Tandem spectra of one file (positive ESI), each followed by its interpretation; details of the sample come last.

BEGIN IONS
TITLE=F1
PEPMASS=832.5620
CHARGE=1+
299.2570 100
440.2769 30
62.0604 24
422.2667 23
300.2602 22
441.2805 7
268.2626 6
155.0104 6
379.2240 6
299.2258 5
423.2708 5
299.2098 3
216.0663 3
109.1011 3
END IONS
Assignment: Unknown. Eluted at 5.0 min.

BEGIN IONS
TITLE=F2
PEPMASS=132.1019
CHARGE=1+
86.0964 100 C5H12N+ loss of CH2O2
62.9294 22
121.9662 22
88.0042 18
97.0095 15
89.0019 11
123.9660 8
64.9275 8
98.0072 7
87.1006 7
69.0701 5 C5H9+ loss of CH5NO2
115.9655 5
105.0699 4
88.0228 3
END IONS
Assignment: Likely formula C6H13NO2 ([M+H]+, ion C6H14NO2+). Likely class: Carboxylic acids and derivatives. Confidence 0.99. Eluted at 5.1 min.
Ranked candidates for C6H13NO2 [M+H]+: Leucine, CC(C)CC(N)C(=O)O: 34% | Isoleucine, CCC(C)C(N)C(=O)O: 6% | something else: 60%

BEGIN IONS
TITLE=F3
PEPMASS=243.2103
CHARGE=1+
243.2102 100 precursor
57.0703 19 C4H9+
95.0855 18 C7H11+
81.0699 18 C6H9+
147.1168 14 C11H15+ loss of C7H12
71.0857 14 C5H11+
135.1169 13 C10H15+
187.1480 12 C14H19+ loss of C4H8
149.1323 12 C11H17+ loss of C7H10
161.1323 9 C12H17+ loss of C6H10
133.1030 9
85.1011 9 C6H13+
121.1011 9 C9H13+
109.1011 8 C8H13+
END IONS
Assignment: Composition C18H27+; not identified further. Confidence 1.00. Eluted at 5.1 min.

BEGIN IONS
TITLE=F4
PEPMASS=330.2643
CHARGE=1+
81.0699 100 C6H9+
277.2153 88 C18H29O2+ loss of 2 H2O + NH3
95.0855 78 C7H11+
93.0698 73 C7H9+
67.0545 70 C5H7+
109.1012 65 C8H13+
139.1119 58 C9H15O+
69.0701 55 C5H9+
107.0855 50 C8H11+
121.1012 50 C9H13+
97.1011 48 C7H13+
83.0855 46 C6H11+
135.1169 42 C10H15+
173.1194 41 C12H15N+•
END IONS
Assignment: Composition C18H36NO4+; not identified further. Confidence 1.00. Eluted at 5.0 min.

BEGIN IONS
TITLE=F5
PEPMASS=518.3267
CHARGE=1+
184.0734 100 C5H15NO4P+
104.1069 84 C5H14NO+
86.0964 20 C5H12N+
518.3233 8 precursor
124.9999 7 C2H6O4P+
105.1103 6
185.0769 6
60.0812 5 C3H10N+
126.0219 4
500.3133 3
458.2359 2
END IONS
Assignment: LPC 18:3, C26H48NO7P, [M+H]+; lysophosphatidylcholine by its class-specific fragments. The chain is known only by its carbons and double bonds. Eluted at 5.0 min.

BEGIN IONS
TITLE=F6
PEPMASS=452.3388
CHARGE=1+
357.2784 100 C24H37O2+ loss of C2H9NO3
104.1069 49
358.2818 29
60.0448 23
339.2679 13 C24H35O+
215.1793 13 C16H23+
135.1169 12 C10H15+
81.0699 11 C6H9+
95.0854 9 C7H11+
161.1322 9 C12H17+
86.0964 9
61.0400 9
175.1481 8 C13H19+
149.1325 8 C11H17+
END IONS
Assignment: Composition C26H46NO5+; not identified further. Likely class: Steroids and steroid derivatives. Confidence 0.99. Eluted at 5.0 min.

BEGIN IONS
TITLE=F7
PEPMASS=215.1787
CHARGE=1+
215.1794 100 precursor
159.1168 13 C12H15+ loss of C4H8
133.1012 12 C10H13+ loss of C6H10
119.0856 11 C9H11+ loss of C7H12
107.0855 11 C8H11+
121.1012 11 C9H13+ loss of C7H10
145.1012 10 C11H13+ loss of C5H10
95.0855 10 C7H11+
105.0699 9 C8H9+
173.1324 7 C13H17+ loss of C3H6
81.0700 6 C6H9+
109.1013 6 C8H13+
93.0698 6 C7H9+
135.1170 4 C10H15+ loss of C6H8
END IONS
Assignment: Composition C16H23+; not identified further. Possibly formed in the source. Confidence 1.00. Eluted at 5.0 min.

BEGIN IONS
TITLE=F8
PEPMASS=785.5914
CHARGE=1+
357.2784 100 C24H37O2+
358.2817 27
135.1168 13 C10H15+
161.1323 13 C12H17+
175.1480 10 C13H19+
149.1324 10 C11H17+
215.1792 9 C16H23+
147.1168 9 C11H15+
81.0699 9 C6H9+
339.2678 7 C24H35O+
95.0854 7 C7H11+
201.1638 7 C15H21+
275.1996 7 C18H27O2+
121.1012 7 C9H13+
END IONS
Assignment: Composition C48H81O8+; not identified further. Likely class: Steroids and steroid derivatives. Confidence 1.00. Eluted at 5.0 min.
Ranked candidates for C24H40O4 [2M+H]+: Hyodeoxycholic acid, CC(CCC(=O)O)C1CCC2C3CC(O)C4CC(O)CCC4(C)C3CCC12C: 30% | ChenoDeoxyCholic acid, CC(CCC(=O)O)C1CCC2C3C(O)CC4CC(O)CCC4(C)C3CCC12C: 12% | CC(CCC(=O)O)C1CCC2C3CCC4CC(O)CCC4(C)C3C(O)CC12C: 4% | something else: 54%

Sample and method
Sample origin: Mus musculus
Acquired on: Q-Exactive
Preparation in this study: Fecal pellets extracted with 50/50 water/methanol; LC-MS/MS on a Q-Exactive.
This injection: medium: high-fat diet; latitude and longitude as deposited: 32.84 N, 117.26 W; setting: In chamber; dose: 4 weeks; treatment: intermittent hypoxia (IHH); material: feces; genotype: LDLR knockout; time: collection 8; extract: 50/50 water/methanol; cage: 9
Dataset: Mouse Fecal Metabolites
